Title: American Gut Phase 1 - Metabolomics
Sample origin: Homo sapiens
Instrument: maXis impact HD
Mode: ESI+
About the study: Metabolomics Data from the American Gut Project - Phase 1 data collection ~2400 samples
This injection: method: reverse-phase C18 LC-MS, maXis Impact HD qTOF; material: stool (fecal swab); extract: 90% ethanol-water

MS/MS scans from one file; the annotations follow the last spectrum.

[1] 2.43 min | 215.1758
minor: 141.0875	149.9476	156.1404	173.1741	197.1658 [C11H21N2O+ (H2O lost)]
major: 86.0966 [C5H12N+]	128.1076 [C7H14NO+ (C4H9NO lost)]	145.1335 [C7H17N2O+ (C4H6O lost)]	168.0804	215.1770 [precursor]
[2] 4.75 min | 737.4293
minor: 191.1479	213.1612 [C11H21N2O2+]	262.0951 [C11H12N5O3+]	280.1424 [C15H16N6+•]	321.1802	479.2353	630.6932
major: 199.1276	647.3446 [C37H43N8O3+ (C5H11F lost)]	737.4315 [precursor]
[3] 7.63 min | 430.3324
minor: 121.0813	165.0966	167.0912	203.1780	284.2617	384.3219
major: 120.0803 [C8H10N+]	166.0860 [C9H12NO2+]	283.2646	430.3327 [precursor]
[4] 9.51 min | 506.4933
minor: 488.4838 [C33H62NO+ (H2O lost)]	504.3241
major: 252.2685 [C17H34N+]	253.2734	264.2704 [C18H34N+]	265.2725	282.2809 [C18H36NO+]	503.2870	504.2845	506.4947 [precursor]
[5] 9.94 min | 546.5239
minor: 252.2700 [C17H34N+]	287.8141	332.9029	543.3959
major: 264.2683 [C18H34N+]	265.2745	282.2789 [C18H36NO+]	283.2847	479.3177	546.5294 [precursor]

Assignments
1 (215.1758): C11H23N2O2+; most likely C11H22N2O2 as [M+H]+. No structure assigned.
Possible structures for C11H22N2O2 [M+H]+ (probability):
CCCC(=O)NCCCCCNC(C)=O (in silico) 0.11
N-[3-(butanoylamino)propyl]butanamide, CCCC(=O)NCCCNC(=O)CCC 0.06
other 0.83
2 (737.4293): Ion C42H54FN8O3+; neutral C42H53FN8O3, RDBE 20; structure open.
3 (430.3324): C27H43NO3, [M+H]+: FA 18:1 amide of phenylalanine or an isomer (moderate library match). Class: N-acyl amide.
4 (506.4933): Composition C33H64NO2+; not identified further. Class: Sphingolipids.
5 (546.5239): Composition C36H68NO2+; not identified further. Class: Sphingolipids.
